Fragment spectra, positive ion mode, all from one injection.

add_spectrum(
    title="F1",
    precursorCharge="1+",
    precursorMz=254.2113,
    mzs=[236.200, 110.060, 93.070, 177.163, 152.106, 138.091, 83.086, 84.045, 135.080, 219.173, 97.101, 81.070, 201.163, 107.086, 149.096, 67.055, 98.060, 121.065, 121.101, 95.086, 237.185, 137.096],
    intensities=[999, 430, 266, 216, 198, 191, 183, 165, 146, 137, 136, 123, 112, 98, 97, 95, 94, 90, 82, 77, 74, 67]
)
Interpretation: Ion formula C15H28NO2+; adduct and structure open. RT 3006 s.
Peaks:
67.055 C5H7+
81.070 C6H9+
83.086 C6H11+
84.045 C4H6NO+
93.070 C7H9+
95.086 C7H11+
97.101 C7H13+
98.060 C5H8NO+
107.086 C8H11+
110.060 C6H8NO+
121.065 C8H9O+
121.101 C9H13+
135.080 C9H11O+
137.096 C9H13O+
138.091 C8H12NO+
152.106 C9H14NO+
177.163 C13H21+
201.163 C15H21+
219.173 C15H23O+
236.200 C15H26NO+
237.185 C15H25O2+

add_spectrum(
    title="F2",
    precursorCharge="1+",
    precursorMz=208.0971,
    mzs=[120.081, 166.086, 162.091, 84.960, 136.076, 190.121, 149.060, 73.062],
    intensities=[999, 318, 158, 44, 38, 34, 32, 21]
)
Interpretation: N-acetylphenylalanine, C11H13NO3, [M+H]+, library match (level 2). SMILES CC(=O)NC(Cc1ccccc1)C(=O)O. Belongs to Organic acids and derivatives / Carboxylic acids and derivatives. RT 3007 s.
Peaks:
120.081 C8H10N+ phenylalanine immonium
149.060 C9H9O2+
162.091 C10H12NO+
166.086 C9H12NO2+

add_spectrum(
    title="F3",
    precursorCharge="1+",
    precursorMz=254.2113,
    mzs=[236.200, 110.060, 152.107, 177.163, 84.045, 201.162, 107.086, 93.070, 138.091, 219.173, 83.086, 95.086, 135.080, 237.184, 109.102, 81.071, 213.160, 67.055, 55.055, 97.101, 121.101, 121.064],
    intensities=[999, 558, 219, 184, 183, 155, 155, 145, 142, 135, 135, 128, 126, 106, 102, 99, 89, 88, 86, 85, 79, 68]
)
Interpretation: Ion formula C15H28NO2+; adduct and structure open. RT 3008 s.
Peaks:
55.055 C4H7+
67.055 C5H7+
81.071 C6H9+
83.086 C6H11+
84.045 C4H6NO+
93.070 C7H9+
95.086 C7H11+
97.101 C7H13+
107.086 C8H11+
109.102 C8H13+
110.060 C6H8NO+
121.064 C8H9O+
121.101 C9H13+
135.080 C9H11O+
138.091 C8H12NO+
152.107 C9H14NO+
177.163 C13H21+
201.162 C15H21+
219.173 C15H23O+
236.200 C15H26NO+
237.184 C15H25O2+

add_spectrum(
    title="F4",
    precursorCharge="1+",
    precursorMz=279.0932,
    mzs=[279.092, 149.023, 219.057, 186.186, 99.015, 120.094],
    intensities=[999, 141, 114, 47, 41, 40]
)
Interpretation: No annotation. RT 3008 s.

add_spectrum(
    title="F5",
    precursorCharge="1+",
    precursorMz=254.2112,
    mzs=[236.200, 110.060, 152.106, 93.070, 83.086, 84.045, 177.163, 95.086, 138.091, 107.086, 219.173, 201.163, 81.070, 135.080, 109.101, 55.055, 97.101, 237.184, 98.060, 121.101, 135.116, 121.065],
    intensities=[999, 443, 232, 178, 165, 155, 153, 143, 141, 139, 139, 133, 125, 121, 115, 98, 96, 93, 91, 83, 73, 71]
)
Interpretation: Ion formula C15H28NO2+; adduct and structure open. RT 3009 s.
Peaks:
55.055 C4H7+
81.070 C6H9+
83.086 C6H11+
84.045 C4H6NO+
93.070 C7H9+
95.086 C7H11+
97.101 C7H13+
98.060 C5H8NO+
107.086 C8H11+
109.101 C8H13+
110.060 C6H8NO+
121.065 C8H9O+
121.101 C9H13+
135.080 C9H11O+
135.116 C10H15+
138.091 C8H12NO+
152.106 C9H14NO+
177.163 C13H21+
201.163 C15H21+
219.173 C15H23O+
236.200 C15H26NO+
237.184 C15H25O2+

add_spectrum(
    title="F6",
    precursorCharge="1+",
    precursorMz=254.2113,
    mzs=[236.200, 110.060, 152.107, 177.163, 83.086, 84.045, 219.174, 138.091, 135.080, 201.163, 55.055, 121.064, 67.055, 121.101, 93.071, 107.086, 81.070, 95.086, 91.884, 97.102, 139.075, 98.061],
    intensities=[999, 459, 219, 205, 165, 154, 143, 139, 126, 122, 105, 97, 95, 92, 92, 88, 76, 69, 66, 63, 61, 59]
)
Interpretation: Ion formula C15H28NO2+; adduct and structure open. RT 3010 s.
Peaks:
55.055 C4H7+
67.055 C5H7+
81.070 C6H9+
83.086 C6H11+
84.045 C4H6NO+
93.071 C7H9+
95.086 C7H11+
97.102 C7H13+
98.061 C5H8NO+
107.086 C8H11+
110.060 C6H8NO+
121.064 C8H9O+
121.101 C9H13+
135.080 C9H11O+
138.091 C8H12NO+
139.075 C8H11O2+
152.107 C9H14NO+
177.163 C13H21+
201.163 C15H21+
219.174 C15H23O+
236.200 C15H26NO+

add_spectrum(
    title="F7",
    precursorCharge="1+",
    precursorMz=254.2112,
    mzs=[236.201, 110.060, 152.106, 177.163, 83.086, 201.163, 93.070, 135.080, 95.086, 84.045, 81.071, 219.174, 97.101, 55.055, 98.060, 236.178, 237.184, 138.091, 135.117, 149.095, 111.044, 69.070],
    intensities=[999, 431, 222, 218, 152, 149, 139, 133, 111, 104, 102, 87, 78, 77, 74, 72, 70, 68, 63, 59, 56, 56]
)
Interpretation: Ion formula C15H28NO2+; adduct and structure open. RT 3012 s.
Peaks:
55.055 C4H7+
69.070 C5H9+
81.071 C6H9+
83.086 C6H11+
84.045 C4H6NO+
93.070 C7H9+
95.086 C7H11+
97.101 C7H13+
98.060 C5H8NO+
110.060 C6H8NO+
111.044 C6H7O2+
135.080 C9H11O+
135.117 C10H15+
138.091 C8H12NO+
152.106 C9H14NO+
177.163 C13H21+
201.163 C15H21+
219.174 C15H23O+
236.201 C15H26NO+
237.184 C15H25O2+

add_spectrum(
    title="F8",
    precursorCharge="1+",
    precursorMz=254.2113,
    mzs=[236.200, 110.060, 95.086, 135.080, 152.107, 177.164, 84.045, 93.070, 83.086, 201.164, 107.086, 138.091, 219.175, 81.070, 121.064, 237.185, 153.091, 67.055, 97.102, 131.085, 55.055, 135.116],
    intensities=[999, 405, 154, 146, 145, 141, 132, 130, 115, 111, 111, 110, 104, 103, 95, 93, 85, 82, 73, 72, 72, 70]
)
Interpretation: Ion formula C15H28NO2+; adduct and structure open. RT 3013 s.
Peaks:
55.055 C4H7+
67.055 C5H7+
81.070 C6H9+
83.086 C6H11+
84.045 C4H6NO+
93.070 C7H9+
95.086 C7H11+
97.102 C7H13+
107.086 C8H11+
110.060 C6H8NO+
121.064 C8H9O+
131.085 C10H11+
135.080 C9H11O+
135.116 C10H15+
138.091 C8H12NO+
152.107 C9H14NO+
153.091 C9H13O2+
177.164 C13H21+
201.164 C15H21+
219.175 C15H23O+
236.200 C15H26NO+
237.185 C15H25O2+

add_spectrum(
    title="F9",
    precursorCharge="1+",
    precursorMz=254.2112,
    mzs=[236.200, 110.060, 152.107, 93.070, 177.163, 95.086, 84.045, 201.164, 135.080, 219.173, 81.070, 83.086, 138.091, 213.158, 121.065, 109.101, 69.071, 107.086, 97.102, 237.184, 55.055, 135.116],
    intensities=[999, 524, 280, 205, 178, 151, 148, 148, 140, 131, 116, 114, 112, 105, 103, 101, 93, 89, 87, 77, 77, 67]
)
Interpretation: Ion formula C15H28NO2+; adduct and structure open. RT 3015 s.
Peaks:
55.055 C4H7+
69.071 C5H9+
81.070 C6H9+
83.086 C6H11+
84.045 C4H6NO+
93.070 C7H9+
95.086 C7H11+
97.102 C7H13+
107.086 C8H11+
109.101 C8H13+
110.060 C6H8NO+
121.065 C8H9O+
135.080 C9H11O+
135.116 C10H15+
138.091 C8H12NO+
152.107 C9H14NO+
177.163 C13H21+
201.164 C15H21+
219.173 C15H23O+
236.200 C15H26NO+
237.184 C15H25O2+

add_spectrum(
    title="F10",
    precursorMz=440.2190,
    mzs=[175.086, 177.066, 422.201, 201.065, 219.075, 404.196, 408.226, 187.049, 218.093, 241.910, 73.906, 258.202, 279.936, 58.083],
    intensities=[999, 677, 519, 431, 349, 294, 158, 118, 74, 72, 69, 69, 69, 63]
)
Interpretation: No annotation. RT 3015 s.

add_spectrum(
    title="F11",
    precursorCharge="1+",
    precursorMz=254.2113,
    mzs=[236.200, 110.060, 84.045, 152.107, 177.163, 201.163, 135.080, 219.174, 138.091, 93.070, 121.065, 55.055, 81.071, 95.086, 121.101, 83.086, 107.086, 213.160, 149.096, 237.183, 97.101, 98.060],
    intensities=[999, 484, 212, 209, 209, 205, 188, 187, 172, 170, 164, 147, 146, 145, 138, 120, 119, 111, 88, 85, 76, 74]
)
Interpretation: Ion formula C15H28NO2+; adduct and structure open. RT 3016 s.
Peaks:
55.055 C4H7+
81.071 C6H9+
83.086 C6H11+
84.045 C4H6NO+
93.070 C7H9+
95.086 C7H11+
97.101 C7H13+
98.060 C5H8NO+
107.086 C8H11+
110.060 C6H8NO+
121.065 C8H9O+
121.101 C9H13+
135.080 C9H11O+
138.091 C8H12NO+
152.107 C9H14NO+
177.163 C13H21+
201.163 C15H21+
219.174 C15H23O+
236.200 C15H26NO+
237.183 C15H25O2+

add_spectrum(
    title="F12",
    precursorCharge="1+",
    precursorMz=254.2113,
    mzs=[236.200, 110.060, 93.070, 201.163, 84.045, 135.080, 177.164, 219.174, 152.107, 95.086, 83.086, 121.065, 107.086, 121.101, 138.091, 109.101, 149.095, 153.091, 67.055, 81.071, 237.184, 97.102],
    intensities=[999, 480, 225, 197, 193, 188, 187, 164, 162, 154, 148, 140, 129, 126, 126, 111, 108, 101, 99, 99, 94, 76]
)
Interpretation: Ion formula C15H28NO2+; adduct and structure open. RT 3017 s.
Peaks:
67.055 C5H7+
81.071 C6H9+
83.086 C6H11+
84.045 C4H6NO+
93.070 C7H9+
95.086 C7H11+
97.102 C7H13+
107.086 C8H11+
109.101 C8H13+
110.060 C6H8NO+
121.065 C8H9O+
121.101 C9H13+
135.080 C9H11O+
138.091 C8H12NO+
152.107 C9H14NO+
153.091 C9H13O2+
177.164 C13H21+
201.163 C15H21+
219.174 C15H23O+
236.200 C15H26NO+
237.184 C15H25O2+

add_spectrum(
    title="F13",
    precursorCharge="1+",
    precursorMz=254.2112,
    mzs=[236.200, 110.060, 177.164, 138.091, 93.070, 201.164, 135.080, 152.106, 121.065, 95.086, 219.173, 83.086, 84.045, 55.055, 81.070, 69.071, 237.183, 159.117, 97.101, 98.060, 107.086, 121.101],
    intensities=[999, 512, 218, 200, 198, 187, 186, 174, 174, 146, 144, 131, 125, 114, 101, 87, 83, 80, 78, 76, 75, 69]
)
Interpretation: Ion formula C15H28NO2+; adduct and structure open. RT 3019 s.
Peaks:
55.055 C4H7+
69.071 C5H9+
81.070 C6H9+
83.086 C6H11+
84.045 C4H6NO+
93.070 C7H9+
95.086 C7H11+
97.101 C7H13+
98.060 C5H8NO+
107.086 C8H11+
110.060 C6H8NO+
121.065 C8H9O+
121.101 C9H13+
135.080 C9H11O+
138.091 C8H12NO+
152.106 C9H14NO+
159.117 C12H15+
177.164 C13H21+
201.164 C15H21+
219.173 C15H23O+
236.200 C15H26NO+
237.183 C15H25O2+

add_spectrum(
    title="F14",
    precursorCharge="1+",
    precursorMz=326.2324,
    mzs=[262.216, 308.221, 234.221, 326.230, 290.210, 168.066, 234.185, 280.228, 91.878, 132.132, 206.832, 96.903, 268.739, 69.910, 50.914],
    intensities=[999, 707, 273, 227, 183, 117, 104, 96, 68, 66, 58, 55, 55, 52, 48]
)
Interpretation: Ion C18H32NO4+, likely [M+H]+ of C18H31NO4; structure open. RT 3019 s.
Peaks:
168.066 C8H10NO3+
234.185 C15H24NO+
234.221 C16H28N+
262.216 C17H28NO+
280.228 C17H30NO2+
290.210 C18H28NO2+
308.221 C18H30NO3+
326.230 C18H32NO4+ (precursor)

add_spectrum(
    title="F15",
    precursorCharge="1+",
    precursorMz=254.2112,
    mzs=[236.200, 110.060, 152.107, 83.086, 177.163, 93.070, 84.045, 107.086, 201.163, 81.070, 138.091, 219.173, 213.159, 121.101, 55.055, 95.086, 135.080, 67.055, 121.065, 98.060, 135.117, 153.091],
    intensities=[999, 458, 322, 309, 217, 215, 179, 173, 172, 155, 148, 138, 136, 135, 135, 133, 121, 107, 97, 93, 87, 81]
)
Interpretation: Ion formula C15H28NO2+; adduct and structure open. RT 3020 s.
Peaks:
55.055 C4H7+
67.055 C5H7+
81.070 C6H9+
83.086 C6H11+
84.045 C4H6NO+
93.070 C7H9+
95.086 C7H11+
98.060 C5H8NO+
107.086 C8H11+
110.060 C6H8NO+
121.065 C8H9O+
121.101 C9H13+
135.080 C9H11O+
135.117 C10H15+
138.091 C8H12NO+
152.107 C9H14NO+
153.091 C9H13O2+
177.163 C13H21+
201.163 C15H21+
219.173 C15H23O+
236.200 C15H26NO+

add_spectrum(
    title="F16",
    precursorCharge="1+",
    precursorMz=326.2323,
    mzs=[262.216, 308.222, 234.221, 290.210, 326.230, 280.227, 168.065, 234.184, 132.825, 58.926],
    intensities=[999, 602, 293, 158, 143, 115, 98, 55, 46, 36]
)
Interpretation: Ion C18H32NO4+, likely [M+H]+ of C18H31NO4; structure open. RT 3021 s.
Peaks:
168.065 C8H10NO3+
234.184 C15H24NO+
234.221 C16H28N+
262.216 C17H28NO+
280.227 C17H30NO2+
290.210 C18H28NO2+
308.222 C18H30NO3+
326.230 C18H32NO4+ (precursor)

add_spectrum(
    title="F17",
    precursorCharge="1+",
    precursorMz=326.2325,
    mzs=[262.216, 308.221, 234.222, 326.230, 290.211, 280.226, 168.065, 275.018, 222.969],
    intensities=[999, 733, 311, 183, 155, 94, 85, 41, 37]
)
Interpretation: Ion C18H32NO4+, likely [M+H]+ of C18H31NO4; structure open. RT 3022 s.
Peaks:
168.065 C8H10NO3+
234.222 C16H28N+
262.216 C17H28NO+
280.226 C17H30NO2+
290.211 C18H28NO2+
308.221 C18H30NO3+
326.230 C18H32NO4+ (precursor)

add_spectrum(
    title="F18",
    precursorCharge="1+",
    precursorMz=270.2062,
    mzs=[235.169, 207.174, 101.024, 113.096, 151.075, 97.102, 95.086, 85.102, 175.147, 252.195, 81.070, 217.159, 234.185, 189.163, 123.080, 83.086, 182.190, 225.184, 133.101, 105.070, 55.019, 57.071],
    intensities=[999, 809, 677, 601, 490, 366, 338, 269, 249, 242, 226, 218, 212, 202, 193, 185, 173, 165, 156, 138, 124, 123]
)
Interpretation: Ion formula C15H28NO3+; adduct and structure open. RT 3023 s.
Peaks:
55.019 C3H3O+
57.071 C4H9+
81.070 C6H9+
83.086 C6H11+
85.102 C6H13+
95.086 C7H11+
97.102 C7H13+
101.024 C4H5O3+
105.070 C8H9+
113.096 C7H13O+
123.080 C8H11O+
133.101 C10H13+
175.147 C13H19+
182.190 C12H24N+
189.163 C14H21+
207.174 C14H23O+
217.159 C15H21O+
225.184 C14H25O2+
234.185 C15H24NO+
235.169 C15H23O2+
252.195 C15H26NO2+

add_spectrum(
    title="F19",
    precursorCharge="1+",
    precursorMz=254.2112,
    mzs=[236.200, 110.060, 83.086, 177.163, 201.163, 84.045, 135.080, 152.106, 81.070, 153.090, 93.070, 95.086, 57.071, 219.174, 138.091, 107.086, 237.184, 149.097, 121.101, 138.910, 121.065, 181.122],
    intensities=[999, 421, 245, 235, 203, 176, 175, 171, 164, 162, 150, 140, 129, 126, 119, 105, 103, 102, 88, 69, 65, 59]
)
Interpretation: Ion formula C15H28NO2+; adduct and structure open. RT 3023 s.
Peaks:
57.071 C4H9+
81.070 C6H9+
83.086 C6H11+
84.045 C4H6NO+
93.070 C7H9+
95.086 C7H11+
107.086 C8H11+
110.060 C6H8NO+
121.065 C8H9O+
121.101 C9H13+
135.080 C9H11O+
138.091 C8H12NO+
152.106 C9H14NO+
153.090 C9H13O2+
177.163 C13H21+
181.122 C11H17O2+
201.163 C15H21+
219.174 C15H23O+
236.200 C15H26NO+
237.184 C15H25O2+

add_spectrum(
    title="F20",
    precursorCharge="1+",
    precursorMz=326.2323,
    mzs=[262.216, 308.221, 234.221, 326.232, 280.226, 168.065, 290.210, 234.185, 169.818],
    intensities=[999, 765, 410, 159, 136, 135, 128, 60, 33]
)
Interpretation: Ion C18H32NO4+, likely [M+H]+ of C18H31NO4; structure open. RT 3023 s.
Peaks:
168.065 C8H10NO3+
234.185 C15H24NO+
234.221 C16H28N+
262.216 C17H28NO+
280.226 C17H30NO2+
290.210 C18H28NO2+
308.221 C18H30NO3+
326.232 C18H32NO4+ (precursor)

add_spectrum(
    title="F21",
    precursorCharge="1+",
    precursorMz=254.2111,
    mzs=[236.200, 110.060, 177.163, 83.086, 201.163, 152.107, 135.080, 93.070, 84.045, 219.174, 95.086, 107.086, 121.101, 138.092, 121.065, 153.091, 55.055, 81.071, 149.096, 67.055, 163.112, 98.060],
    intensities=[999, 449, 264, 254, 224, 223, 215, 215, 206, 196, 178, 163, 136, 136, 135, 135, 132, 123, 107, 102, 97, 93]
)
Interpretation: Ion formula C15H28NO2+; adduct and structure open. RT 3024 s.
Peaks:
55.055 C4H7+
67.055 C5H7+
81.071 C6H9+
83.086 C6H11+
84.045 C4H6NO+
93.070 C7H9+
95.086 C7H11+
98.060 C5H8NO+
107.086 C8H11+
110.060 C6H8NO+
121.065 C8H9O+
121.101 C9H13+
135.080 C9H11O+
138.092 C8H12NO+
152.107 C9H14NO+
153.091 C9H13O2+
177.163 C13H21+
201.163 C15H21+
219.174 C15H23O+
236.200 C15H26NO+

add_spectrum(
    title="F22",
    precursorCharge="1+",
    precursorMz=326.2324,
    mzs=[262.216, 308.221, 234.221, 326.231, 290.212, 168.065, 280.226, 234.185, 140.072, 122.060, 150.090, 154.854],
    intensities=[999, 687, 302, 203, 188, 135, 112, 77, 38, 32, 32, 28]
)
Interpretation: Ion C18H32NO4+, likely [M+H]+ of C18H31NO4; structure open. RT 3025 s.
Peaks:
168.065 C8H10NO3+
234.185 C15H24NO+
234.221 C16H28N+
262.216 C17H28NO+
280.226 C17H30NO2+
290.212 C18H28NO2+
308.221 C18H30NO3+
326.231 C18H32NO4+ (precursor)

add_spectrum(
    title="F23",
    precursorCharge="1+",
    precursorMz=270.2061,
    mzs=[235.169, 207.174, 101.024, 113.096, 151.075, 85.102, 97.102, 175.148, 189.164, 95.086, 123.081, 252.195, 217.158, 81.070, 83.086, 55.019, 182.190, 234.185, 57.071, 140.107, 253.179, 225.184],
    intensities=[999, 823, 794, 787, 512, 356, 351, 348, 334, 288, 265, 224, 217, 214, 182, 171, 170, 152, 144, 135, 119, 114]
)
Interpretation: Ion formula C15H28NO3+; adduct and structure open. RT 3026 s.
Peaks:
55.019 C3H3O+
57.071 C4H9+
81.070 C6H9+
83.086 C6H11+
85.102 C6H13+
95.086 C7H11+
97.102 C7H13+
101.024 C4H5O3+
113.096 C7H13O+
123.081 C8H11O+
140.107 C8H14NO+
175.148 C13H19+
182.190 C12H24N+
189.164 C14H21+
207.174 C14H23O+
217.158 C15H21O+
225.184 C14H25O2+
234.185 C15H24NO+
235.169 C15H23O2+
252.195 C15H26NO2+
253.179 C15H25O3+

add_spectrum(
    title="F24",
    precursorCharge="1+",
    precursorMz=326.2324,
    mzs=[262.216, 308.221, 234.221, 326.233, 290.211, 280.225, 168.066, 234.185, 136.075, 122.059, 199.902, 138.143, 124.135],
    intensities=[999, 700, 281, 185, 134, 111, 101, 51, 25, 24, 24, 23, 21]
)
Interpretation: Ion C18H32NO4+, likely [M+H]+ of C18H31NO4; structure open. RT 3026 s.
Peaks:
168.066 C8H10NO3+
234.185 C15H24NO+
234.221 C16H28N+
262.216 C17H28NO+
280.225 C17H30NO2+
290.211 C18H28NO2+
308.221 C18H30NO3+
326.233 C18H32NO4+ (precursor)

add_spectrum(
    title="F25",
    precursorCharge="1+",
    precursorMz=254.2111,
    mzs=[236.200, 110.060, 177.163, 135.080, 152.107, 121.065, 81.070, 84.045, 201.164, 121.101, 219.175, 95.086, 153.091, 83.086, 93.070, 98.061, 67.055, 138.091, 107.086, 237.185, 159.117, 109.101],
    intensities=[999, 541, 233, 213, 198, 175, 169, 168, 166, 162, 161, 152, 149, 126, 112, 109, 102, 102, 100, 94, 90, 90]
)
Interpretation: Ion formula C15H28NO2+; adduct and structure open. RT 3026 s.
Peaks:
67.055 C5H7+
81.070 C6H9+
83.086 C6H11+
84.045 C4H6NO+
93.070 C7H9+
95.086 C7H11+
98.061 C5H8NO+
107.086 C8H11+
109.101 C8H13+
110.060 C6H8NO+
121.065 C8H9O+
121.101 C9H13+
135.080 C9H11O+
138.091 C8H12NO+
152.107 C9H14NO+
153.091 C9H13O2+
159.117 C12H15+
177.163 C13H21+
201.164 C15H21+
219.175 C15H23O+
236.200 C15H26NO+
237.185 C15H25O2+

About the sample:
Species: Streptomyces coelicolor
Instrument: Diones UltiMate 3000
Preparation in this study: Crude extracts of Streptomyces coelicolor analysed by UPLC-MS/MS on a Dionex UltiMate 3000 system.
Project: Streptomyces data August 2019
Accession: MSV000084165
